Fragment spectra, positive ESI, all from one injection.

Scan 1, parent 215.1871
m/z 57.070, 77.7 = C4H9+; 72.081, 58.8 = C4H10N+; 86.096, 44.6 = C5H12N+; 97.076, 8.0 = C5H9N2+; 114.103, 68.2 = C5H12N3+; 115.087, 13.3 = C5H11N2O+; 155.154, 24.9 = C9H19N2+ (loss of CH4N2O); 156.138, 100.0 = C9H18NO+ (loss of CH5N3); 198.160, 19.5 = C10H20N3O+ (loss of NH3); 215.187, 21.9 = C10H23N4O+ (precursor).
Assignment: Likely formula C10H22N4O ([M+H]+, ion C10H23N4O+). Estimated probability 0.97. tR 2.5 min.
Structure candidates for C10H22N4O [M+H]+, most likely first: CC(C)CC(=O)NCCCCNC(=N)N (in silico): 0.10; N-[4-(diaminomethylideneamino)butyl]pentanamide, CCCCC(=O)NCCCCNC(=N)N (in silico): 0.03; other: 0.87

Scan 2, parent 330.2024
m/z 70.065, 5.6 = C4H8N+; 84.081, 71.4 = C5H10N+; 101.060, 6.6 = C5H9O2+; 118.087, 11.6 = C5H12NO2+; 126.092, 100.0 = C7H12NO+; 134.097, 4.5; 213.125, 7.4.
Assignment: Likely formula C15H27N3O5 ([M+H]+, ion C15H28N3O5+). Class: Carboxylic acids and derivatives. Estimated probability 0.99. tR 2.4 min.
Structure candidates for C15H27N3O5 [M+H]+, most likely first: CC(=O)NCCCCC(NC(C)=O)C(=O)NC(C(=O)O)C(C)C (in silico): 0.14; other: 0.86

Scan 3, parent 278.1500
m/z 56.049, 5.1 = C3H6N+; 68.049, 12.3 = C4H6N+; 70.065, 33.4 = C4H8N+; 84.044, 4.5 = C4H6NO+; 84.080, 4.5 = C5H10N+; 102.055, 4.9 = C4H8NO2+; 120.081, 100.0 = C8H10N+; 131.081, 16.8 = C5H11N2O2+; 134.096, 16.9 = C9H12N+; 146.096, 8.3 = C10H12N+.
Assignment: Likely formula C14H19N3O3 ([M+H]+, ion C14H20N3O3+). Class: Carboxylic acids and derivatives. Estimated probability 0.86. tR 2.1 min.

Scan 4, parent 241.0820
m/z 82.065, 10.6 = C5H8N+; 84.081, 11.6 = C5H10N+; 97.076, 51.5 = C5H9N2+; 107.060, 21.0 = C6H7N2+; 135.055, 19.2 = C7H7N2O+; 141.102, 100.0 = C7H13N2O+ (loss of C3O4); 149.071, 9.4 = C8H9N2O+ (loss of C2H4O4); 163.050, 9.8 = C8H7N2O2+ (loss of C2H6O3); 177.066, 85.6 = C9H9N2O2+ (loss of CH2O2 + H2O); 195.077, 15.1 = C9H11N2O3+ (loss of CH2O2).
Assignment: Ion formula C10H13N2O5+; adduct and structure open. Estimated probability 1.00. tR 2.2 min.

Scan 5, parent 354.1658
m/z 70.065, 7.4 = C4H8N+; 84.080, 12.3 = C5H10N+; 86.096, 8.4 = C5H12N+; 97.076, 9.3 = C5H9N2+; 153.102, 8.4 = C8H13N2O+; 165.102, 100.0 = C9H13N2O+; 183.114, 12.1 = C9H15N2O2+; 193.134, 7.5 = C11H17N2O+; 254.150, 20.3 = C12H20N3O3+; 354.165, 10.2 = C16H24N3O6+ (precursor).
Assignment: Level 4: C16H23N3O6 | [M+H]+. tR 2.2 min.

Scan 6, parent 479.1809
m/z 84.044, 62.5 = C4H6NO+; 130.050, 26.8 = C5H8NO3+; 133.032, 31.5 = C5H9O2S+; 150.058, 100.0 = C5H12NO2S+; 156.065, 80.9 = C7H10NO3+; 216.069, 28.9 = C9H14NO3S+; 241.082, 36.8 = C10H13N2O5+; 279.100, 26.8 = C10H19N2O5S+; 296.124, 67.6 = C13H18N3O5+; 461.168, 32.0 = C18H29N4O8S+ (loss of H2O).
Assignment: Likely formula C18H30N4O9S ([M+H]+, ion C18H31N4O9S+). Estimated probability 0.99. tR 2.4 min.
Structure candidates for C18H30N4O9S [M+H]+, most likely first: CSCCC(NC(=O)CCC(NC(=O)C(N)CCC(=O)NC(C)C(=O)O)C(=O)O)C(=O)O (in silico): 0.08; CSCCC(NC(=O)CCC(N)C(=O)NC(CCC(=O)NC(C)C(=O)O)C(=O)O)C(=O)O (in silico): 0.05; other: 0.87

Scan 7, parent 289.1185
m/z 60.081, 42.6 = C3H10N+; 70.065, 24.3 = C4H8N+; 84.044, 22.5 = C4H6NO+; 86.096, 20.9 = C5H12N+; 100.021, 8.9; 116.071, 14.0 = C5H10NO2+; 128.034, 100.0 = C5H6NO3+; 143.118, 8.6; 243.080, 7.1; 289.119, 33.4 = C15H17N2O4+ (precursor).
Assignment: Tentative composition C15H17N2O4+. Estimated probability 0.65. tR 2.2 min.

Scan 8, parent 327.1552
m/z 70.065, 11.2 = C4H8N+; 85.028, 24.7 = C4H5O2+; 87.044, 7.2 = C4H7O2+; 97.076, 93.5 = C5H9N2+; 111.091, 19.1 = C6H11N2+; 197.128, 84.8 = C10H17N2O2+; 209.092, 5.5 = C10H13N2O3+; 227.103, 30.5 = C10H15N2O4+; 241.118, 9.1 = C11H17N2O4+ (loss of C4H6O2); 327.155, 100.0 = C15H23N2O6+ (precursor).
Assignment: Tentative composition C15H23N2O6+. Estimated probability 0.89. tR 2.2 min.

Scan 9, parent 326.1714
m/z 70.065, 100.0 = C4H8N+; 116.070, 20.4 = C5H10NO2+; 213.123, 36.4 = C10H17N2O3+.
Assignment: Likely formula C15H23N3O5 ([M+H]+, ion C15H24N3O5+). Estimated probability 0.94. tR 2.4 min.

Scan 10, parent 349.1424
m/z 84.044, 9.4 = C4H6NO+; 104.053, 25.9 = C4H10NS+; 126.091, 25.1 = C7H12NO+; 130.050, 8.4 = C5H8NO3+; 133.032, 29.7 = C5H9O2S+; 150.058, 22.5 = C5H12NO2S+; 154.086, 100.0 = C8H12NO2+; 168.066, 8.1 = C8H10NO3+; 200.092, 23.0 = C9H14NO4+; 216.069, 7.5 = C9H14NO3S+.
Assignment: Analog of gamma-Glutamylmethionine (CSCCC(NC(=O)CCC(N)C(=O)O)C(=O)O); mass difference +70.0419, +C4H6O. That gives C14H24N2O6S ([M+H]+). The link is tentative. tR 2.3 min.

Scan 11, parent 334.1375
m/z 70.065, 12.0 = C4H8N+; 72.081, 17.1 = C4H10N+; 84.080, 9.1 = C5H10N+; 120.080, 5.7 = C8H10N+; 134.096, 17.1 = C9H12N+; 138.053, 6.4 = C5H9NNaO2+; 140.032, 32.5 = C4H7NNaO3+; 169.097, 6.7 = C8H13N2O2+; 237.085, 100.0 = C9H14N2NaO4+ (loss of C5H7NO); 334.138, 36.8 = C14H21N3NaO5+ (precursor).
Assignment: Likely formula C14H21N3O5 ([M+Na]+, ion C14H21N3NaO5+). Estimated probability 0.96. tR 2.3 min.
Structure candidates for C14H21N3O5 [M+Na]+, most likely first: CC(=O)NCC(=O)N1CCCC1C(=O)N1CCCC1C(=O)O (in silico): 0.15; CC(NC=O)C(=O)N1CCCC1C(=O)N1CCCC1C(=O)O (in silico): 0.04; other: 0.81

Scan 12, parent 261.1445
m/z 69.070, 9.3; 84.044, 47.1 = C4H6NO+; 86.096, 100.0 = C5H12N+; 130.050, 10.5 = C5H8NO3+; 132.102, 16.9 = C6H14NO2+; 198.113, 5.5 = C10H16NO3+ (loss of CH5NO2).
Assignment: Neutral formula C11H20N2O5 ([M+H]+); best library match gamma-Glutamylleucine, SMILES CC(C)CC(NC(=O)CCC(N)C(=O)O)C(=O)O. Stereochemistry is not determined. tR 2.5 min.

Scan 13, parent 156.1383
m/z 55.054, 11.3 = C4H7+; 57.070, 100.0 = C4H9+ (loss of C5H9NO); 70.065, 13.7 = C4H8N+ (loss of C5H10O); 71.068, 13.2; 72.937, 44.5; 73.937, 18.0; 82.065, 14.8 = C5H8N+ (loss of C4H10O); 86.096, 29.6 = C5H12N+ (loss of C4H6O); 90.948, 28.1; 156.139, 12.4 = C9H18NO+ (precursor).
Assignment: Ion formula C9H18NO+; adduct and structure open. Possibly formed in the source. Estimated probability 0.98. tR 2.5 min.

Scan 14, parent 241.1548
m/z 70.065, 10.9 = C4H8N+; 82.065, 11.3 = C5H8N+; 84.080, 10.4 = C5H10N+; 97.076, 50.7 = C5H9N2+; 107.060, 8.8 = C6H7N2+; 135.055, 8.1; 141.102, 100.0 = C7H13N2O+; 177.066, 33.4; 181.133, 7.7 = C10H17N2O+ (loss of C2H4O2); 241.155, 80.1 = C12H21N2O3+ (precursor).
Assignment: Ion formula C12H21N2O3+; adduct and structure open. Estimated probability 0.97. tR 2.2 min.

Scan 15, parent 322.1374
m/z 70.065, 12.5 = C4H8N+; 98.060, 79.4 = C5H8NO+; 99.063, 47.1; 118.032, 20.7; 134.096, 18.8 = C9H12N+; 144.066, 100.0 = C6H10NO3+; 145.069, 76.5; 151.084, 53.2 = C6H12N2NaO+; 234.122, 13.1 = C10H17N3NaO2+ (loss of C3H4O3); 322.138, 19.7 = C13H21N3NaO5+ (precursor).
Assignment: Ion formula C13H21N3NaO5+; adduct and structure open. This ion alone may not settle the call. Estimated probability 0.94. tR 2.2 min.

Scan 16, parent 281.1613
m/z 70.065, 34.5 = C4H8N+; 72.081, 46.9 = C4H10N+; 114.091, 100.0 = C6H12NO+; 124.087, 27.2 = C6H10N3+; 150.066, 66.1 = C7H8N3O+; 176.118, 14.8 = C10H14N3+; 178.134, 13.6 = C10H16N3+; 204.113, 68.6 = C11H14N3O+ (loss of C2H7NO2); 235.156, 20.6 = C12H19N4O+ (loss of CH2O2); 263.150, 61.4 = C13H19N4O2+ (loss of H2O).
Assignment: Likely formula C13H20N4O3 ([M+H]+, ion C13H21N4O3+). Estimated probability 0.94. tR 2.3 min.

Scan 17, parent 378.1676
m/z 72.081, 87.5 = C4H10N+; 84.044, 10.4 = C4H6NO+; 104.053, 30.7 = C4H10NS+; 130.050, 10.0 = C5H8NO3+; 133.032, 50.6 = C5H9O2S+; 134.096, 32.8 = C9H12N+; 150.058, 100.0 = C5H12NO2S+; 279.101, 39.3 = C10H19N2O5S+ (loss of C5H9NO); 281.111, 9.5; 378.165, 8.8 = C15H28N3O6S+ (precursor).
Assignment: Likely formula C15H27N3O6S ([M+H]+, ion C15H28N3O6S+). Class: Carboxylic acids and derivatives. Estimated probability 0.92. tR 2.4 min.
Structure candidates for C15H27N3O6S [M+H]+, most likely first: CSCCC(NC(=O)CCC(NC(=O)C(N)C(C)C)C(=O)O)C(=O)O (in silico): 0.22; other: 0.78

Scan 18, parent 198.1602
m/z 55.054, 9.2 = C4H7+; 57.070, 43.8 = C4H9+; 72.080, 34.6 = C4H10N+; 86.096, 9.3 = C5H12N+; 97.076, 8.1 = C5H9N2+; 114.102, 97.3 = C5H12N3+ (loss of C5H8O); 115.086, 9.8 = C5H11N2O+ (loss of C5H9N); 155.154, 100.0 = C9H19N2+ (loss of HNCO); 156.138, 8.9 = C9H18NO+ (loss of CH2N2); 198.160, 15.9 = C10H20N3O+ (precursor).
Assignment: Ion formula C10H20N3O+; adduct and structure open. This ion alone may not settle the call. Estimated probability 0.98. tR 2.5 min.

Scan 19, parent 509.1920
m/z 84.044, 59.9 = C4H6NO+; 102.055, 34.6 = C4H8NO2+; 120.065, 69.7 = C4H10NO3+; 133.032, 40.8 = C5H9O2S+; 150.058, 100.0 = C5H12NO2S+; 186.076, 48.5 = C8H12NO4+; 216.069, 44.6 = C9H14NO3S+; 241.083, 51.1 = C10H13N2O5+; 296.125, 70.6; 342.131, 44.3.
Assignment: Likely formula C19H32N4O10S ([M+H]+, ion C19H33N4O10S+). Class: Carboxylic acids and derivatives. Estimated probability 0.93. tR 2.2 min.

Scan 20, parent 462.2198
m/z 74.060, 17.2 = C3H8NO+; 84.044, 13.1 = C4H6NO+; 86.096, 36.6 = C5H12N+; 134.096, 100.0 = C9H12N+; 143.081, 20.3 = C6H11N2O2+; 171.077, 27.4 = C7H11N2O3+; 188.103, 33.8 = C7H14N3O3+; 199.071, 28.4 = C8H11N2O4+; 216.098, 50.9 = C8H14N3O4+; 278.151, 18.6.
Assignment: Likely formula C18H31N5O9 ([M+H]+, ion C18H32N5O9+). Estimated probability 0.99. tR 2.4 min.

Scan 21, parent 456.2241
m/z 70.065, 6.6 = C4H8N+; 165.102, 12.7 = C9H13N2O+; 180.113, 61.9 = C9H14N3O+; 182.129, 7.5 = C9H16N3O+; 192.113, 22.3 = C10H14N3O+; 194.128, 62.4 = C10H16N3O+; 203.118, 9.6 = C12H15N2O+; 226.119, 100.0 = C10H16N3O3+; 410.218, 7.6 = C22H28N5O3+ (loss of CH2O2); 456.223, 14.4 = C23H30N5O5+ (precursor).
Assignment: Ion formula C23H30N5O5+; adduct and structure open. Estimated probability 0.97. tR 2.4 min.

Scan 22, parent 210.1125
m/z 70.065, 100.0 = C4H8N+; 79.054, 21.8 = C6H7+; 105.069, 26.2 = C8H9+; 110.060, 20.9 = C6H8NO+; 123.080, 20.5 = C8H11O+ (loss of C3H5NO2); 126.091, 20.4 = C7H12NO+ (loss of C4H4O2); 146.060, 32.1 = C9H8NO+ (loss of C2H8O2); 151.075, 89.4 = C9H11O2+ (loss of C2H5NO); 168.102, 64.8 = C9H14NO2+ (loss of C2H2O); 192.066, 49.2.
Assignment: Ion formula C11H16NO3+; adduct and structure open. Estimated probability 1.00. tR 2.2 min.

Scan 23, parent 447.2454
m/z 72.080, 55.2 = C4H10N+; 86.096, 100.0 = C5H12N+; 120.065, 10.0 = C4H10NO3+; 130.050, 8.2 = C5H8NO3+; 185.165, 99.5 = C10H21N2O+; 213.160, 16.8 = C11H21N2O2+; 217.082, 31.6 = C8H13N2O5+; 229.118, 5.1 = C10H17N2O4+; 235.093, 15.4 = C8H15N2O6+; 328.187, 4.6 = C15H26N3O5+.
Assignment: Likely formula C19H34N4O8 ([M+H]+, ion C19H35N4O8+). Class: Polypeptides. Estimated probability 0.98. tR 2.2 min.
Structure candidates for C19H34N4O8 [M+H]+, most likely first: CCC(C)C(N)C(=O)NC(C(=O)NC(CCC(=O)O)C(=O)NC(CO)C(=O)O)C(C)C (in silico): 0.19; other: 0.81

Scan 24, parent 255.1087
m/z 56.049, 17.8 = C3H6N+; 72.080, 13.0 = C4H10N+; 83.060, 9.8 = C4H7N2+; 95.060, 86.6 = C5H7N2+; 107.060, 9.2 = C6H7N2+; 110.071, 100.0 = C5H8N3+; 124.087, 54.8 = C6H10N3+; 136.087, 8.1 = C7H10N3+; 154.098, 12.9 = C7H12N3O+; 156.077, 40.0 = C6H10N3O2+ (loss of C4H5NO2).
Assignment: Likely formula C10H14N4O4 ([M+H]+, ion C10H15N4O4+). Estimated probability 0.96. tR 2.4 min.

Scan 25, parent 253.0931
m/z 60.044, 12.3 = C2H6NO+; 68.049, 5.9 = C4H6N+; 69.045, 15.9 = C3H5N2+; 71.060, 10.4 = C3H7N2+; 83.060, 20.4 = C4H7N2+; 95.060, 100.0 = C5H7N2+; 115.050, 21.0 = C4H7N2O2+; 120.081, 16.3 = C8H10N+; 124.087, 9.6 = C6H10N3+; 209.104, 7.7 = C9H13N4O2+ (loss of CO2).
Assignment: Likely formula C10H12N4O4 ([M+H]+, ion C10H13N4O4+). Estimated probability 0.90. tR 2.4 min.

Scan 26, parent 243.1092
m/z 62.060, 11.8 = C2H8NO+; 81.070, 18.5 = C6H9+; 83.060, 17.3 = C4H7N2+; 84.080, 11.6 = C5H10N+; 95.060, 49.4 = C5H7N2+; 102.091, 100.0 = C5H12NO+; 110.071, 14.9 = C5H8N3+; 123.117, 21.5; 124.087, 26.3 = C6H10N3+; 136.087, 24.2 = C7H10N3+.
Assignment: Ion formula C9H15N4O4+; adduct and structure open. Class: Carboxylic acids and derivatives. Estimated probability 1.00. tR 2.4 min.

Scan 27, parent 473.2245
m/z 70.065, 24.5 = C4H8N+; 86.096, 78.9 = C5H12N+; 116.070, 65.4 = C5H10NO2+; 171.076, 14.0 = C7H11N2O3+; 196.060, 25.6 = C9H10NO4+; 213.087, 20.5 = C9H13N2O4+; 215.139, 44.2 = C10H19N2O3+; 231.098, 100.0 = C9H15N2O5+; 243.134, 28.7 = C11H19N2O4+; 358.161, 19.4 = C15H24N3O7+.
Assignment: Likely formula C20H32N4O9 ([M+H]+, ion C20H33N4O9+). Class: Polypeptides. Estimated probability 0.99. tR 2.3 min.
Structure candidates for C20H32N4O9 [M+H]+, most likely first: CC(C)CC(N)C(=O)NC(CCC(=O)O)C(=O)NC(CC(=O)O)C(=O)N1CCCC1C(=O)O (in silico): 0.09; CCC(C)C(N)C(=O)NC(CCC(=O)O)C(=O)NC(CC(=O)O)C(=O)N1CCCC1C(=O)O (in silico): 0.07; other: 0.84

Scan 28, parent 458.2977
m/z 70.065, 8.1 = C4H8N+; 84.080, 90.1 = C5H10N+; 126.091, 97.2 = C7H12NO+; 129.102, 20.9 = C6H13N2O+; 213.123, 26.0 = C10H17N2O3+; 229.154, 22.8 = C11H21N2O3+; 246.152, 4.1; 246.181, 100.0 = C11H24N3O3+; 458.297, 15.9 = C21H40N5O6+ (precursor).
Assignment: Ion formula C21H40N5O6+; adduct and structure open. Class: Carboxylic acids and derivatives. Estimated probability 0.96. tR 2.2 min.

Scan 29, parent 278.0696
m/z 56.049, 100.0 = C3H6N+; 61.011, 50.5 = C2H5S+; 73.028, 10.2 = C3H5O2+; 101.023, 24.5 = C4H5O3+; 104.053, 51.7 = C4H10NS+; 110.060, 21.4 = C6H8NO+; 133.032, 24.7 = C5H9O2S+; 150.058, 15.7 = C5H12NO2S+; 166.050, 13.6 = C8H8NO3+; 184.061, 19.1 = C8H10NO4+ (loss of C2H6O2S).
Assignment: Likely formula C10H15NO6S ([M+H]+, ion C10H16NO6S+). Class: Carboxylic acids and derivatives. Estimated probability 0.99. tR 2.3 min.
Structure candidates for C10H15NO6S [M+H]+, most likely first: CSCCC(NC(=O)CCC(=O)C(=O)O)C(=O)O (in silico): 0.11; CSCCC(NC(=O)C(=O)CCC(=O)O)C(=O)O (in silico): 0.05; other: 0.84

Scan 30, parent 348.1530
m/z 70.065, 8.4 = C4H8N+; 86.096, 8.6 = C5H12N+; 126.055, 9.2 = C6H8NO2+; 136.062, 9.0; 138.053, 27.6; 139.059, 10.0; 154.048, 46.1 = C5H9NNaO3+; 189.087, 9.9 = C7H13N2O4+; 251.100, 100.0 = C10H16N2NaO4+ (loss of C5H7NO); 348.153, 43.4 = C15H23N3NaO5+ (precursor).
Assignment: Likely formula C15H23N3O5 ([M+Na]+, ion C15H23N3NaO5+). Estimated probability 0.95. tR 2.4 min.
Structure candidates for C15H23N3O5 [M+Na]+, most likely first: O=C(O)C1CCCN1C(=O)C1CCCN1C(=O)C1CC(O)CN1: 0.17; CC(=O)NC(C)C(=O)N1CCCC1C(=O)N1CCCC1C(=O)O (in silico): 0.05; other: 0.78

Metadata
Sample origin: Amycolatopsis japonicum
MS platform: Orbitrap ID-X
Preparation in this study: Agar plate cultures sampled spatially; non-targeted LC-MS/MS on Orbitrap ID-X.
Genotype: EDDS gene deletion mutant
Setting: agar plate
Data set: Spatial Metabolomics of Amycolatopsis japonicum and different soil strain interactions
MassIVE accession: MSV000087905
